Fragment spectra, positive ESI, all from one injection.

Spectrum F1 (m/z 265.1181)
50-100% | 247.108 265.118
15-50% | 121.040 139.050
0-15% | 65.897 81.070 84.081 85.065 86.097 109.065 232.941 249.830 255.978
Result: Likely formula C13H16N2O4 ([M+H]+, ion C13H17N2O4+). RT = 0.5 min.
Fragment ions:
81.070 C6H9+
84.081 C5H10N+
85.065 C5H9O+
86.097 C5H12N+
109.065 C7H9O+
121.040 C6H5N2O+
139.050 C6H7N2O2+
247.108 C13H15N2O3+ (loss of H2O)
265.118 C13H17N2O4+ precursor

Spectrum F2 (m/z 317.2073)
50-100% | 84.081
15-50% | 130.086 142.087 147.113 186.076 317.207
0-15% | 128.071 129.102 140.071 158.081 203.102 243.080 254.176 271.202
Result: Likely formula C15H28N2O5 ([M+H]+, ion C15H29N2O5+). Likely class: Carboxylic acids and derivatives. RT = 0.9 min.
Fragment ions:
84.081 C5H10N+
128.071 C6H10NO2+
129.102 C6H13N2O+
130.086 C6H12NO2+
140.071 C7H10NO2+
142.087 C7H12NO2+
147.113 C6H15N2O2+
186.076 C8H12NO4+
203.102 C8H15N2O4+
254.176 C14H24NO3+ (loss of CH5NO2)
317.207 C15H29N2O5+ precursor
Ranked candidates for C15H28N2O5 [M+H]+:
9-[[(5S)-5-amino-5-carboxypentyl]amino]-9-oxononanoic acid, NC(CCCCNC(=O)CCCCCCCC(=O)O)C(=O)O: 10%
9-[[(1S)-5-amino-1-carboxypentyl]amino]-9-oxononanoic acid, NCCCCC(NC(=O)CCCCCCCC(=O)O)C(=O)O (in silico): 8%
none of these: 82%

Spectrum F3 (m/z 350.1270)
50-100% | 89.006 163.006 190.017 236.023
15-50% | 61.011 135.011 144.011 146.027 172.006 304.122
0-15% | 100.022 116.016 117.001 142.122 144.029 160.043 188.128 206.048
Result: Likely formula C14H23NO7S ([M+H]+, ion C14H24NO7S+). RT = 2.2 min.
Fragment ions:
61.011 C2H5S+
89.006 C3H5OS+
100.022 C4H6NS+
116.016 C4H6NOS+
117.001 C4H5O2S+
135.011 C4H7O3S+
142.122 C8H16NO+
144.011 C5H6NO2S+
144.029 C5H6NO4+
146.027 C5H8NO2S+
160.043 C6H10NO2S+
163.006 C5H7O4S+
172.006 C6H6NO3S+
188.128 C9H18NO3+
190.017 C6H8NO4S+
206.048 C7H12NO4S+
236.023 C7H10NO6S+
304.122 C13H22NO5S+ (loss of CH2O2)

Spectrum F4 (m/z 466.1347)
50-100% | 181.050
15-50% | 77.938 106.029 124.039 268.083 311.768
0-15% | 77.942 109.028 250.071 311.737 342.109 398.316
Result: Likely formula C21H23NO11 ([M+H]+, ion C21H24NO11+). Likely class: Tannins. RT = 2.3 min.
Fragment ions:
106.029 C6H4NO+
109.028 C6H5O2+
124.039 C6H6NO2+
181.050 C9H9O4+
250.071 C12H12NO5+

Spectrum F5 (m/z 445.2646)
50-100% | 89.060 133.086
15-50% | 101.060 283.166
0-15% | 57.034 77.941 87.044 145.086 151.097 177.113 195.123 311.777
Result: Likely formula C19H40O11 ([M+H]+, ion C19H41O11+). RT = 2.3 min.
Fragment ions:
57.034 C3H5O+
87.044 C4H7O2+
89.060 C4H9O2+
101.060 C5H9O2+
133.086 C6H13O3+
145.086 C7H13O3+
151.097 C6H15O4+
177.113 C8H17O4+

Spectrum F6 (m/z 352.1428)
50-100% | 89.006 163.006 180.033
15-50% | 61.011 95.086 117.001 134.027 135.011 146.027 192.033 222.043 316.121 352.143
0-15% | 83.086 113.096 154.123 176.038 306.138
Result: Tentative composition C14H26NO7S+. RT = 2.4 min.
Fragment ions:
61.011 C2H5S+
83.086 C6H11+
89.006 C3H5OS+
95.086 C7H11+
113.096 C7H13O+
117.001 C4H5O2S+
134.027 C4H8NO2S+
135.011 C4H7O3S+
146.027 C5H8NO2S+
154.123 C9H16NO+
163.006 C5H7O4S+
176.038 C6H10NO3S+
180.033 C5H10NO4S+
192.033 C6H10NO4S+
222.043 C7H12NO5S+
306.138 C13H24NO5S+ (loss of CH2O2)
316.121 C14H22NO5S+ (loss of 2 H2O)
352.143 C14H26NO7S+ precursor

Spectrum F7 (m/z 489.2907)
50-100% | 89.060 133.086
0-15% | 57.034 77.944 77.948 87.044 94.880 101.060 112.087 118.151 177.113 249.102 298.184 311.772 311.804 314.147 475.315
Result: Likely formula C21H44O12 ([M+H]+, ion C21H45O12+). RT = 2.5 min.
Fragment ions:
57.034 C3H5O+
87.044 C4H7O2+
89.060 C4H9O2+
101.060 C5H9O2+
133.086 C6H13O3+
177.113 C8H17O4+
Ranked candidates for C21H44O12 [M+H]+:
OCCOCCOCCOCCOCCOCCOCC(O)COCCOCCOCCO (in silico): 6%
OCCOCCOCCOCCOCCOCC(O)COCCOCCOCCOCCO (in silico): 4%
none of these: 90%

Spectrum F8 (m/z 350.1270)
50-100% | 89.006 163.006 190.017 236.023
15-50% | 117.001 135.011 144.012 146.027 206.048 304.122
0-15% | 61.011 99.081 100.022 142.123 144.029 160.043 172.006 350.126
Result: Likely formula C14H23NO7S ([M+H]+, ion C14H24NO7S+). RT = 2.6 min.
Fragment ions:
61.011 C2H5S+
89.006 C3H5OS+
99.081 C6H11O+
100.022 C4H6NS+
117.001 C4H5O2S+
135.011 C4H7O3S+
142.123 C8H16NO+
144.012 C5H6NO2S+
144.029 C5H6NO4+
146.027 C5H8NO2S+
160.043 C6H10NO2S+
163.006 C5H7O4S+
172.006 C6H6NO3S+
190.017 C6H8NO4S+
206.048 C7H12NO4S+
236.023 C7H10NO6S+
304.122 C13H22NO5S+ (loss of CH2O2)
350.126 C14H24NO7S+ precursor

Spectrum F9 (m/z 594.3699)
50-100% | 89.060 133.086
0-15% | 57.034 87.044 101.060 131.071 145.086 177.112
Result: Likely formula C25H52O14 ([M+NH4]+, ion C25H56NO14+). RT = 2.6 min.
Fragment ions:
87.044 C4H7O2+
89.060 C4H9O2+
101.060 C5H9O2+
133.086 C6H13O3+
145.086 C7H13O3+
177.112 C8H17O4+
Ranked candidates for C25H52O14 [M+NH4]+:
OCCOCCOCCOCCOCCOCCOCC(O)COCCOCCOCCOCCOCCO (in silico): 7%
OCCOCCOCCOCCOCCOCCOCCOCCOCCOCCOCCOCC(O)CO (in silico): 5%
COC(O)COCCOCCOCCOCCOCCOCCOCCOCCOCCOCCOCCO: 4%
OCCOCCOCCOCCOCCOCCOCCOCC(O)COCCOCCOCCOCCO (in silico): 3%
none of these: 81%

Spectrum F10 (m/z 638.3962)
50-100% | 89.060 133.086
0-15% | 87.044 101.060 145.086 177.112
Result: Likely formula C27H56O15 ([M+NH4]+, ion C27H60NO15+). RT = 2.7 min.
Fragment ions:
87.044 C4H7O2+
89.060 C4H9O2+
101.060 C5H9O2+
133.086 C6H13O3+
145.086 C7H13O3+
177.112 C8H17O4+
Ranked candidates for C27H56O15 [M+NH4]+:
OCCOCCOCCOCCOCCOCCOCCOCCOCCOCCOCCOCOCCOCCO: 11%
OCCOCCOCCOCCOCCOCCOCC(O)COCCOCCOCCOCCOCCOCCO (in silico): 10%
none of these: 79%

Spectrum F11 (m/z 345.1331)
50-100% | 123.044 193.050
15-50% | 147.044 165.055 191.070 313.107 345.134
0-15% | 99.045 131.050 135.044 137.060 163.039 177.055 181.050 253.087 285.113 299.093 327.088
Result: Ion formula C19H21O6+; adduct and structure open. RT = 2.7 min.
Fragment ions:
99.045 C5H7O2+
123.044 C7H7O2+
131.050 C9H7O+
135.044 C8H7O2+
137.060 C8H9O2+
147.044 C9H7O2+
163.039 C9H7O3+
165.055 C9H9O3+
177.055 C10H9O3+
181.050 C9H9O4+
191.070 C11H11O3+
193.050 C10H9O4+
285.113 C17H17O4+ (loss of C2H4O2)
313.107 C18H17O5+ (loss of CH4O)
345.134 C19H21O6+ precursor

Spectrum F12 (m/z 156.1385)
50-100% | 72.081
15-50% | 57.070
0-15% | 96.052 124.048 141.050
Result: Ion formula C9H18NO+; adduct and structure open. RT = 3.1 min.
Fragment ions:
57.070 C4H9+ (loss of C5H9NO)
72.081 C4H10N+ (loss of C5H8O)
Ranked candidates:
Imagabalin, CCCC(C)CC(N)CC(=O)O as [M+H-H2O]+: 30%
3-methyl-N-(2-methylprop-2-enyl)butanamide, C=C(C)CNC(=O)CC(C)C as [M+H]+: 9%
none of these: 61%

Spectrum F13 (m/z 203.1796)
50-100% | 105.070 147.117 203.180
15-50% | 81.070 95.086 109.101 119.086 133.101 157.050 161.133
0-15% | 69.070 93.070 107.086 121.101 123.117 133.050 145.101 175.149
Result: Ion formula C15H23+; adduct and structure open. RT = 3.6 min.
Fragment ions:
69.070 C5H9+
81.070 C6H9+
93.070 C7H9+
95.086 C7H11+
105.070 C8H9+ (loss of C7H14)
107.086 C8H11+ (loss of C7H12)
109.101 C8H13+ (loss of C7H10)
119.086 C9H11+ (loss of C6H12)
121.101 C9H13+ (loss of C6H10)
123.117 C9H15+ (loss of C6H8)
133.101 C10H13+ (loss of C5H10)
145.101 C11H13+ (loss of C4H10)
147.117 C11H15+ (loss of C4H8)
161.133 C12H17+ (loss of C3H6)
175.149 C13H19+ (loss of C2H4)
203.180 C15H23+ precursor

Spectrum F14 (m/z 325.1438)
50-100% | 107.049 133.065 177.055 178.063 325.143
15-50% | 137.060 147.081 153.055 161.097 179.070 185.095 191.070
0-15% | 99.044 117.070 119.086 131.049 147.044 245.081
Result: Ion formula C20H21O4+; adduct and structure open. RT = 3.7 min.
Fragment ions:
99.044 C5H7O2+
107.049 C7H7O+
117.070 C9H9+
119.086 C9H11+
131.049 C9H7O+
133.065 C9H9O+
137.060 C8H9O2+
147.044 C9H7O2+
147.081 C10H11O+
153.055 C8H9O3+
161.097 C11H13O+
177.055 C10H9O3+
178.063 C10H10O3+•
179.070 C10H11O3+
185.095 C13H13O+
191.070 C11H11O3+
245.081 C14H13O4+ (loss of C6H8)
325.143 C20H21O4+ precursor

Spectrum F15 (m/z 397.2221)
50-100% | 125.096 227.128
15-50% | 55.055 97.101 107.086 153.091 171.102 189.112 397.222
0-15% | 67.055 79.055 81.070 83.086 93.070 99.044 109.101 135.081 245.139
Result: Ion formula C21H33O7+; adduct and structure open. This ion alone may not settle the call. RT = 4.0 min.
Fragment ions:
55.055 C4H7+
67.055 C5H7+
79.055 C6H7+
81.070 C6H9+
83.086 C6H11+
93.070 C7H9+
97.101 C7H13+
99.044 C5H7O2+
107.086 C8H11+
109.101 C8H13+
125.096 C8H13O+
135.081 C9H11O+
153.091 C9H13O2+
171.102 C9H15O3+
189.112 C9H17O4+
227.128 C12H19O4+
245.139 C12H21O5+
397.222 C21H33O7+ precursor

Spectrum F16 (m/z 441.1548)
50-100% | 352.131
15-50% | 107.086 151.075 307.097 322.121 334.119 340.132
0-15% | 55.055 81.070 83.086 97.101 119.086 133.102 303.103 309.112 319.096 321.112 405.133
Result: Tentative composition C24H25O8+. RT = 4.1 min.
Fragment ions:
55.055 C4H7+
81.070 C6H9+
83.086 C6H11+
97.101 C7H13+
107.086 C8H11+
119.086 C9H11+
133.102 C10H13+
151.075 C9H11O2+
307.097 C19H15O4+
309.112 C19H17O4+
319.096 C20H15O4+
321.112 C20H17O4+
322.121 C20H18O4+•
334.119 C21H18O4+•
340.132 C20H20O5+•
352.131 C21H20O5+•
405.133 C24H21O6+ (loss of 2 H2O)

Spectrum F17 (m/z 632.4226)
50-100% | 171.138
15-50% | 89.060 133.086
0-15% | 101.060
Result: Likely formula C29H58O13 ([M+NH4]+, ion C29H62NO13+). RT = 4.3 min.
Fragment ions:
89.060 C4H9O2+
133.086 C6H13O3+
171.138 C10H19O2+
Ranked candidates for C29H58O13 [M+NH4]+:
CCCCCCCC(=O)OCCOCCOCCOCCOCCOCC(O)COCCOCCOCCOCCO (in silico): 9%
CCCCCCCC(=O)OCCOCCOCCOCCOCCOCCOCCOCCOCCOCC(O)CO (in silico): 6%
none of these: 85%

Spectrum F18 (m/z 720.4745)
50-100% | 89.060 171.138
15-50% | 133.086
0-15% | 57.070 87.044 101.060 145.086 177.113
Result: Likely formula C33H66O15 ([M+NH4]+, ion C33H70NO15+). RT = 4.3 min.
Fragment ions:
87.044 C4H7O2+
89.060 C4H9O2+
101.060 C5H9O2+
133.086 C6H13O3+
145.086 C7H13O3+
171.138 C10H19O2+
177.113 C8H17O4+
Ranked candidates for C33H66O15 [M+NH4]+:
CCCCCCCC(=O)OCCOCCOCCOCCOCCOCCOCCOCC(O)COCCOCCOCCOCCO (in silico): 7%
CCCCCCCC(=O)OCCOCC(O)COCCOCCOCCOCCOCCOCCOCCOCCOCCOCCO (in silico): 5%
CCCCCCCC(=O)OCCOCCOCCOCCOCCOCCOCCOCCOCCOCCOCCOCC(O)CO (in silico): 3%
none of these: 85%

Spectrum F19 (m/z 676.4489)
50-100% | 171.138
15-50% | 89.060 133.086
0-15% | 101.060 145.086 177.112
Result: Likely formula C31H62O14 ([M+NH4]+, ion C31H66NO14+). RT = 4.3 min.
Fragment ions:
89.060 C4H9O2+
101.060 C5H9O2+
133.086 C6H13O3+
145.086 C7H13O3+
171.138 C10H19O2+
Ranked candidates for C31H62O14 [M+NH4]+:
CCCCCCCC(=O)OCCOCCOCCOCCOCCOCCOCC(O)COCCOCCOCCOCCO (in silico): 11%
CCCCCCCC(=O)OCCOCCOCCOCCOCCOCCOCCOCCOCCOCCOCC(O)CO (in silico): 4%
CCCCCCCC(=O)OCCOCCOCCOCCOCCOCCOCCOCC(O)COCCOCCOCCO (in silico): 3%
none of these: 82%

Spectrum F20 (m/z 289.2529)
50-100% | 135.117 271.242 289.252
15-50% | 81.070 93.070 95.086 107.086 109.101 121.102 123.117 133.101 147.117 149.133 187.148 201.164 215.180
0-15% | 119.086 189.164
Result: Ion formula C20H33O+; adduct and structure open. RT = 4.6 min.
Fragment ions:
81.070 C6H9+
93.070 C7H9+
95.086 C7H11+
107.086 C8H11+
109.101 C8H13+
119.086 C9H11+
121.102 C9H13+
123.117 C9H15+
133.101 C10H13+
135.117 C10H15+
147.117 C11H15+
149.133 C11H17+
187.148 C14H19+
189.164 C14H21+
201.164 C15H21+ (loss of C5H12O)
215.180 C16H23+ (loss of C4H10O)
271.242 C20H31+ (loss of H2O)
289.252 C20H33O+ precursor

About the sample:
Sample origin: Homo sapiens
MS platform: Q Exactive
Study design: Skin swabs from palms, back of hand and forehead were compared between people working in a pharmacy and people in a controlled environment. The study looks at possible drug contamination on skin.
Material: skin swab
Study: Pharm vs Control Skin study
Tags: Skin, Metabolomics, Drugs
